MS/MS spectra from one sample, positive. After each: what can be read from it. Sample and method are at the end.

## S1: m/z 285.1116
strong (>30%): 225.0912 [C15H13O2+ (loss of C2H4O2)]
medium (5-30%): 107.0492 [C7H7O+] 121.0651 [C8H9O+] 131.0492 [C9H7O+] 207.0807 [C15H11O+ (loss of C2H6O3)] 226.0950 267.1018 [C17H15O3+ (loss of H2O)]
weak (<5%): 70.0654 173.0601 221.0963
Call: Ion formula C17H17O4+; adduct and structure open. Elutes at 199 s.

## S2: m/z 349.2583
strong (>30%): 81.0699 [C6H9+] 121.1011 [C9H13+] 135.1168 [C10H15+] 224.0923 230.1533 277.2155 [C18H29O2+ (loss of H8O4)] 295.2270 [C18H31O3+ (loss of 3 H2O)]
medium (5-30%): 67.0546 [C5H7+] 93.0696 [C7H9+] 107.0854 [C8H11+]
Call: Likely formula C18H36O6 ([M+H]+, ion C18H37O6+). Class: Fatty Acyls. Elutes at 211 s.
Ranked candidates for C18H36O6 [M+H]+: 0.19 9,10,12,13-Tetrahydroxyoctadecanoic acid, CCCCCC(O)C(O)CC(O)C(O)CCCCCCCC(=O)O | 0.05 O=C(O)CCCCCCCC(O)CCC(O)C(O)CCCCCO (in silico) | 0.76 other

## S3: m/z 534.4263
strong (>30%): 72.0810 [C4H10N+] 446.3265 [C27H44NO4+ (loss of C4H12N2)] 517.4003 [C31H53N2O4+ (loss of NH3)] 534.4265 [precursor]
medium (5-30%): 428.3163 447.3288 463.3536 518.4020
weak (<5%): 112.0758 [C6H10NO+] 112.1122 [C7H14N+]
Call: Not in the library, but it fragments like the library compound (CC(CCC(=O)NCCCNCCCCN)C1CCC2C3C(O)CC4CC(O)CCC4(C)C3CCC12C) offset by +13.9793 = +O -H2. Ion C31H56N3O4+, neutral C31H55N3O4. Likely change: CH2 oxidized to a carbonyl. The link is tentative. Elutes at 207 s.

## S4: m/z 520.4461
strong (>30%): 72.0810 [C4H10N+] 432.3476 [C27H46NO3+ (loss of C4H12N2)] 520.4470 [precursor]
medium (5-30%): 396.3275 414.3367 431.3651 [C27H47N2O2+ (loss of C4H11NO)] 433.3500 503.4218 [C31H55N2O3+ (loss of NH3)]
weak (<5%): 184.0734 504.4242
Call: Likely formula C31H57N3O3 ([M+H]+, ion C31H58N3O3+). Class: Steroids and steroid derivatives. Elutes at 243 s.
Ranked candidates for C31H57N3O3 [M+H]+: 0.13 CC(CCC(=O)NCCCNCCCCN)C1CCC2C3CC(O)C4CC(O)CCC4(C)C3CCC12C (in silico) | 0.06 CC(CCC(=O)NCCCCNCCCN)C1CCC2C3CCC4CC(O)CCC4(C)C3CC(O)C12C (in silico) | 0.03 CC(CCC(=O)NCCCNCCCCN)C1CCC2C3C(O)CC4CC(O)CCC4(C)C3CCC12C (in silico) | 0.78 other

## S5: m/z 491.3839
strong (>30%): 86.0964 [C5H12N+] 491.3849 [precursor]
medium (5-30%): 119.0855 [C9H11+] 145.1011 [C11H13+] 163.1475 [C12H19+] 173.1325 [C13H17+] 187.1475 [C14H19+] 191.1427 [C13H19O+] 199.1484 [C15H19+] 473.3730 [C29H49N2O3+ (loss of H2O)]
Call: Ion formula C29H51N2O4+; adduct and structure open. Elutes at 235 s.
Ranked candidates for C29H50N2O4 [M+H]+: 0.07 CC(CCC(=O)NCCCCCN)C1CCC2C3C(O)CC4CC(O)CCC4(C)C3CC(=O)C12C (in silico) | 0.03 CC(CCC(=O)NCCCCCN)C1CCC2C3C(=O)C(O)C4CC(O)CCC4(C)C3CCC12C (in silico) | 0.03 CC(CCC(=O)NC(CCCN)C(=O)O)C1CCC2C3CCC4CC(O)CCC4(C)C3CCC12C (in silico) | 0.87 other

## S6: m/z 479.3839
strong (>30%): 72.0811 [C4H10N+] 479.3842 [precursor]
medium (5-30%): 89.1073 [C4H13N2+] 425.3551 443.3623 [C28H47N2O2+ (loss of 2 H2O)] 444.3491 [C28H46NO3+ (loss of H2O + NH3)] 461.3751 [C28H49N2O3+ (loss of H2O)] 462.3580 [C28H48NO4+ (loss of NH3)]
weak (<5%): 408.3226 426.3415
Call: Likely formula C28H50N2O4 ([M+H]+, ion C28H51N2O4+). Class: Steroids and steroid derivatives. Elutes at 222 s.
Ranked candidates for C28H50N2O4 [M+H]+: 0.17 CC(CCC(=O)NCCCCN)C1CCC2C3C(O)C(O)C4CC(O)CCC4(C)C3CCC12C (in silico) | 0.04 Putrescine-CA, CC(CCC(=O)NCCCCN)C1CCC2C3C(O)CC4CC(O)CCC4(C)C3CC(O)C12C | 0.79 other

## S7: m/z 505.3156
strong (>30%): 119.0853 [C9H11+] 133.1010 [C10H13+] 145.1012 [C11H13+] 159.1169 [C12H15+] 173.1327 [C13H17+] 197.1322 [C15H17+] 261.1481 [C16H21O3+] 301.1788 [C19H25O3+] 371.2582 [C24H35O3+] 372.2623
Call: Ion formula C29H45O7+; adduct and structure open. Elutes at 248 s.
Ranked candidates for C29H44O7 [M+H]+: 0.05 COC(=O)CCC(C)C1CCC2C3C(OC(C)=O)CC4CC(OC(C)=O)CCC4(C)C3CC(=O)C12C | 0.04 COC(=O)CCC(C)C1CCC2C3C(OC(C)=O)CC4C(OC(C)=O)C(=O)CCC4(C)C3CCC12C | 0.04 COC(=O)CCC(C)C1CCC2C3CCC4CC(OC(C)=O)CCC4(C)C3C(=O)C(OC(C)=O)C12C | 0.87 other

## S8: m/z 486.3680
strong (>30%): 95.0604 [C5H7N2+] 112.0867 [C5H10N3+] 486.3690 [precursor]
medium (5-30%): 81.0700 [C6H9+] 109.1012 [C8H13+] 133.1011 [C10H13+] 159.1171 [C12H15+] 173.1321 [C13H17+] 187.1478 [C14H19+] 468.3577 [C29H46N3O2+ (loss of H2O)]
Call: Likely formula C29H47N3O3 ([M+H]+, ion C29H48N3O3+). Class: Steroids and steroid derivatives. Elutes at 248 s.

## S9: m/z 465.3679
strong (>30%): 394.3103 [C27H40NO+ (loss of H9NO3)] 465.3682 [precursor]
medium (5-30%): 112.0756 [C6H10NO+] 114.0913 [C6H12NO+] 411.3366 [C27H43N2O+ (loss of 3 H2O)] 412.3205 [C27H42NO2+ (loss of 2 H2O + NH3)] 429.3470 430.3311 [C27H44NO3+ (loss of H2O + NH3)] 447.3577 448.3423 [C27H46NO4+ (loss of NH3)]
Call: Level 3: C27H48N2O4 | [M+H]+ | 1,3-diaminopropane-CA or isomer | CC(CCC(=O)NCCCN)C1CCC2C3C(O)CC4CC(O)CCC4(C)C3CC(O)C12C. Elutes at 244 s.

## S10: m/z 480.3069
strong (>30%): 104.1069 [C5H14NO+] 184.0731 [C5H15NO4P+] 271.2049
medium (5-30%): 86.0965 [C5H12N+] 110.0713 253.1947 [C19H25+] 254.1989 272.2080 434.2992 480.3074 [precursor]
Call: lysophosphatidylcholine; LPC 15:1; C23H46NO7P; [M+H]+. Double-bond position and branching are not determined. Elutes at 261 s.

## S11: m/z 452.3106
strong (>30%): 110.0713 [C5H8N3+] 156.0769 [C6H10N3O2+] 161.1321 [C12H17+] 452.3127 [precursor]
medium (5-30%): 119.0856 [C9H11+] 133.1012 [C10H13+] 159.1168 [C12H15+] 161.0963 [C11H13O+] 173.1321 [C13H17+] 406.3031
Call: Likely formula C24H41N3O5 ([M+H]+, ion C24H42N3O5+). Elutes at 255 s.
Ranked candidates for C24H41N3O5 [M+H]+: 0.15 O=C(O)CCCCCCCCCCCCCCCCC(=O)NC(Cc1cnc[nH]1)C(=O)O (in silico) | 0.03 O=C(CCCCCCCC1OC1CCCCCCCCO)NC(Cc1cnc[nH]1)C(=O)O (in silico) | 0.82 other

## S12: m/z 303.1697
strong (>30%): 180.1018 [C10H14NO2+]
medium (5-30%): 84.0808 [C5H10N+] 124.0758 [C7H10NO+] 181.1059 303.1699 [precursor]
weak (<5%): 257.1643
Call: Tentative composition C17H23N2O3+. Elutes at 192 s.

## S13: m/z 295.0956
strong (>30%): 267.1012 [C17H15O3+ (loss of CO)] 295.0959 [precursor]
medium (5-30%): 107.0492 [C7H7O+] 221.0956 [C16H13O+ (loss of C2H2O3)] 249.0905 [C17H13O2+ (loss of CH2O2)] 277.0856 [C18H13O3+ (loss of H2O)]
weak (<5%): 84.0809 93.0696 [C7H9+] 225.0906 [C15H13O2+ (loss of C3H2O2)] 268.1042
Call: Ion formula C18H15O4+; adduct and structure open. Elutes at 207 s.

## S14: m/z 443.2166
strong (>30%): 177.0546 [C10H9O3+] 267.1699 [C14H23N2O3+]
medium (5-30%): 145.0284 [C9H5O2+] 250.1436 [C14H20NO3+]
weak (<5%): 70.0653 72.0809 84.0809 116.0710 137.0601 178.0577
Call: Ion formula C24H31N2O6+; adduct and structure open. Class: Cinnamic acids and derivatives. Elutes at 220 s.

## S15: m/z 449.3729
strong (>30%): 414.3351 [C27H44NO2+ (loss of H2O + NH3)] 432.3472 [C27H46NO3+ (loss of NH3)] 449.3734 [precursor]
medium (5-30%): 136.0620 396.3247 [C27H42NO+ (loss of 2 H2O + NH3)] 431.3692 433.3517
weak (<5%): 112.0753 [C6H10NO+] 413.3536 [C27H45N2O+ (loss of 2 H2O)] 415.3412
Call: Likely formula C27H48N2O3 ([M+H]+, ion C27H49N2O3+). Class: Steroids and steroid derivatives. Elutes at 244 s.
Ranked candidates for C27H48N2O3 [M+H]+: 0.11 CC(CCC(=O)NCCCN)C1CCC2C3CC(O)C4CC(O)CCC4(C)C3CCC12C (in silico) | 0.09 CC(CCC(=O)NCCCN)C1CCC2C3CCC4CC(O)CCC4(C)C3CC(O)C12C (in silico) | 0.80 other

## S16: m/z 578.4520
strong (>30%): 578.4526 [precursor]
medium (5-30%): 72.0810 [C4H10N+] 100.0756 [C5H10NO+] 112.0756 [C6H10NO+] 171.1491 [C9H19N2O+] 394.3103 412.3211 524.4194 [C33H54N3O2+ (loss of 3 H2O)] 542.4308 [C33H56N3O3+ (loss of 2 H2O)] 560.4423 [C33H58N3O4+ (loss of H2O)]
Call: Likely formula C33H59N3O5 ([M+H]+, ion C33H60N3O5+). Class: Steroids and steroid derivatives. Elutes at 246 s.
Ranked candidates for C33H59N3O5 [M+H]+: 0.11 N-acetyl-spermidine-CA, CC(=O)NCCCCNCCCNC(=O)CCC(C)C1CCC2C3C(O)CC4CC(O)CCC4(C)C3CC(O)C12C | 0.09 CC(=O)NCCCNCCCCNC(=O)CCC(C)C1CCC2C3C(O)CC4CC(O)CCC4(C)C3CC(O)C12C (in silico) | 0.09 CC(=O)NCCCCNCCCNC(=O)CCC(C)C1CCC2C3C(O)C(O)C4CC(O)CCC4(C)C3CCC12C | 0.71 other

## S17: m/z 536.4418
strong (>30%): 72.0811 [C4H10N+] 448.3422 [C27H46NO4+ (loss of C4H12N2)] 536.4421 [precursor]
medium (5-30%): 449.3455 465.3681 519.4152 [C31H55N2O4+ (loss of NH3)]
weak (<5%): 84.0809 [C5H10N+] 412.3202 430.3317 520.4135
Call: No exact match. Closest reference: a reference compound, CC(CCC(=O)NCCCNCCCCN)C1CCC2C3C(O)CC4CC(O)CCC4(C)C3CCC12C ([M+H]+ 520.4473), shifted by +15.9949 (+O). Ion C31H58N3O4+, neutral C31H57N3O4. Most simply an extra oxygen (hydroxylated or oxidized form), position undetermined. Treat the relationship as a lead only. Elutes at 200 s.

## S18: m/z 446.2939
strong (>30%): 104.0527 [C4H10NS+] 133.0316 [C5H9O2S+] 136.0616 150.0584 [C5H12NO2S+]
medium (5-30%): 67.0544 [C5H7+] 81.0698 [C6H9+] 95.0853 [C7H11+] 102.0548 [C4H8NO2+] 118.0858 [C5H12NO2+]
weak (<5%): 56.0499 [C3H6N+]
Call: Likely formula C23H43NO5S ([M+H]+, ion C23H44NO5S+). Class: Carboxylic acids and derivatives. Elutes at 238 s.

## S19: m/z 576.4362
strong (>30%): 576.4376 [precursor]
medium (5-30%): 72.0810 [C4H10N+] 100.0755 [C5H10NO+] 171.1494 [C9H19N2O+] 446.3266 [C27H44NO4+] 558.4243 [C33H56N3O4+ (loss of H2O)]
weak (<5%): 120.0811 [C8H10N+] 140.0699 [C7H10NO2+] 188.0704 [C11H10NO2+] 447.3388 [C30H43N2O+]
Call: Likely formula C33H57N3O5 ([M+H]+, ion C33H58N3O5+). Class: Steroids and steroid derivatives. Elutes at 231 s.
Ranked candidates for C33H57N3O5 [M+H]+: 0.15 CC(=O)NCCCCNCCCNC(=O)CCC(C)C1CCC2C3C(O)CC4CC(O)CCC4(C)C3CC(=O)C12C (in silico) | 0.07 CC(=O)NCCCNCCCCNC(=O)CCC(C)C1CCC2C3C(O)CC4CC(O)CCC4(C)C3CC(=O)C12C (in silico) | 0.78 other

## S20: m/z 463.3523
strong (>30%): 446.3261 [C27H44NO4+ (loss of NH3)] 463.3531 [precursor]
medium (5-30%): 112.0756 [C6H10NO+] 410.3060 [C27H40NO2+ (loss of 2 H2O + NH3)] 428.3164 [C27H42NO3+ (loss of H2O + NH3)] 445.3413 [C27H45N2O3+ (loss of H2O)] 447.3299
weak (<5%): 75.0919 [C3H11N2+] 427.3321 [C27H43N2O2+ (loss of 2 H2O)] 429.3196
Call: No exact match. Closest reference: 1,3-diaminopropane-CDCA, CC(CCC(=O)NCCCN)C1CCC2C3C(O)CC4CC(O)CCC4(C)C3CCC12C ([M+H]+ 449.3738), shifted by +13.9793 (+O -H2). Formula C27H46N2O4, [M+H]+. Suggests CH2 oxidized to a carbonyl. The link is tentative. Elutes at 227 s.

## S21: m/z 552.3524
strong (>30%): 96.0443 [C5H6NO+] 126.0549 [C6H8NO2+] 144.0654 [C6H10NO3+]
medium (5-30%): 97.0283 [C5H5O2+] 108.0443 [C6H6NO+] 209.1326 [C16H17+] 337.2520 486.3214 [C29H44NO5+ (loss of CH6O3)] 516.3302 [C30H46NO6+ (loss of 2 H2O)] 552.3536 [precursor]
Call: Ion formula C30H50NO8+; adduct and structure open. Class: Steroids and steroid derivatives. Elutes at 254 s.

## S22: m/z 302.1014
strong (>30%): 107.0492 [C7H7O+] 136.0394 [C7H6NO2+] 154.0500 [C7H8NO3+]
weak (<5%): 84.0809 84.9601 110.0711 137.0437 180.1021 257.1282 283.0634
Call: Likely formula C16H15NO5 ([M+H]+, ion C16H16NO5+). Class: Benzene and substituted derivatives. Elutes at 201 s.

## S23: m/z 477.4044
strong (>30%): 86.0964 [C5H12N+] 104.1069 [C5H14NO+] 477.4050 [precursor]
medium (5-30%): 84.0808 [C5H10N+] 103.1226 [C5H15N2+] 161.1325 [C12H17+] 184.0730 441.3848 [C29H49N2O+ (loss of 2 H2O)] 459.3937 [C29H51N2O2+ (loss of H2O)]
weak (<5%): 173.1320
Call: Ion formula C29H53N2O3+; adduct and structure open. Elutes at 252 s.

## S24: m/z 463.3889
strong (>30%): 72.0810 [C4H10N+] 463.3906 [precursor]
medium (5-30%): 410.3425 [C28H44NO+ (loss of 2 H2O + NH3)] 427.3687 [C28H47N2O+ (loss of 2 H2O)] 428.3569 445.3838 446.3647 [C28H48NO3+ (loss of NH3)]
weak (<5%): 89.1071 [C4H13N2+] 152.0565 361.2010
Call: Likely formula C28H50N2O3 ([M+H]+, ion C28H51N2O3+). Class: Steroids and steroid derivatives. Elutes at 247 s.

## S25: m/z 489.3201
strong (>30%): 95.0854 [C7H11+] 119.0855 [C9H11+] 133.1011 [C10H13+] 145.1011 [C11H13+] 159.1167 [C12H15+] 161.1324 [C12H17+] 173.1325 [C13H17+] 187.1479 [C14H19+]
medium (5-30%): 157.1012 [C12H13+] 171.1166 [C13H15+]
Call: Level 3: related to the [M+H]+ ion of a known compound, CC1CCC2(C(=O)O)CCC3(C)C(=CCC4C5(C)C(O)C(O)C(O)C(C)(C)C5CCC43C)C2C1(C)O, with -CH4 (-16.0313 Da). So [M+H]+ of C29H44O6. The scaffold is a hypothesis. Elutes at 255 s.

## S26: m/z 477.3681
strong (>30%): 72.0810 [C4H10N+] 477.3683 [precursor]
medium (5-30%): 89.1074 [C4H13N2+] 441.3466 [C28H45N2O2+ (loss of 2 H2O)] 442.3307 [C28H44NO3+ (loss of H2O + NH3)] 459.3577 [C28H47N2O3+ (loss of H2O)] 460.3452
weak (<5%): 335.2360 406.3111 424.3225 [C28H42NO2+ (loss of 2 H2O + NH3)]
Call: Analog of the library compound (CC(CCC(=O)NCCCCN)C1CCC2C3C(O)CC4CC(O)CCC4(C)C3CCC12C); mass difference +13.9793, +O -H2. Ion C28H49N2O4+, neutral C28H48N2O4. Treat the relationship as a lead only. Elutes at 228 s.

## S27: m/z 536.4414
strong (>30%): 536.4423 [precursor]
medium (5-30%): 72.0810 [C4H10N+] 84.0809 [C5H10N+] 112.1119 [C7H14N+] 519.4177 [C31H55N2O4+ (loss of NH3)]
weak (<5%): 70.0653 [C4H8N+] 128.0178 394.3117 500.4231 [C31H54N3O2+ (loss of 2 H2O)] 518.4320 [C31H56N3O3+ (loss of H2O)]
Call: Ion formula C31H58N3O4+; adduct and structure open. Elutes at 230 s.

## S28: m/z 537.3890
strong (>30%): 84.0808 [C5H10N+] 129.1020 [C6H13N2O+] 130.0861 [C6H12NO2+] 147.1127 [C6H15N2O2+] 537.3867 [precursor]
medium (5-30%): 319.2416 337.2519 483.3595 [C30H47N2O3+ (loss of 3 H2O)] 501.3696 [C30H49N2O4+ (loss of 2 H2O)] 519.3794 [C30H51N2O5+ (loss of H2O)]
Call: [M+H]+, C30H52N2O6, CC(CCC(=O)NC(CCCCN)C(=O)O)C1CCC2C3C(O)CC4CC(O)CCC4(C)C3CC(O)C12C, Lys-CA [level 2] Alternative with the same formula: Lys-bMCA (CC(CCC(=O)NC(CCCCN)C(=O)O)C1CCC2C3C(O)C(O)C4CC(O)CCC4(C)C3CCC12C). Elutes at 242 s.

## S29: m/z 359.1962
strong (>30%): 324.1595 [C20H22NO3+ (loss of H2O + NH3)] 342.1700 [C20H24NO4+ (loss of NH3)]
medium (5-30%): 70.0653 [C4H8N+] 72.0811 [C4H10N+] 84.0811 [C5H10N+] 86.0965 [C5H12N+] 185.1649 [C10H21N2O+] 298.1813 [C19H24NO2+ (loss of CH3NO2)] 315.2089 359.1929 [precursor]
Call: Ion formula C20H27N2O4+; adduct and structure open. Elutes at 216 s.

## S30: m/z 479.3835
strong (>30%): 72.0810 [C4H10N+ (*CCCCN)] 479.3839 [precursor]
medium (5-30%): 70.0654 89.1073 [C4H13N2+ (*NCCCCN)] 128.1069 [C7H14NO+] 408.3257 [C28H42NO+ (loss of H9NO3)] 425.3524 [C28H45N2O+ (loss of 3 H2O)] 443.3629 [C28H47N2O2+ (loss of 2 H2O)] 461.3736 [C28H49N2O3+ (loss of H2O)]
weak (<5%): 426.3442
Call: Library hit: Putrescine-CA; C28H50N2O4; [M+H]+; CC(CCC(=O)NCCCCN)C1CCC2C3C(O)CC4CC(O)CCC4(C)C3CC(O)C12C. A positional isomer or stereoisomer could give the same spectrum. Elutes at 244 s.

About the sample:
Sample origin: Mus musculus
Instrument: Q Exactive
Study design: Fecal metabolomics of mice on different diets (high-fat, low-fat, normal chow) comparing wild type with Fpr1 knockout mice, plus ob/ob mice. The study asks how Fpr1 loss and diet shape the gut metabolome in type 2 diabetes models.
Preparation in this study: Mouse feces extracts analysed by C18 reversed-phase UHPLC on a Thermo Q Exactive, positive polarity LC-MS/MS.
Material: feces
Genotype: wild type
Medium: normal chow diet
Title: SEED - Fpr1
Tags: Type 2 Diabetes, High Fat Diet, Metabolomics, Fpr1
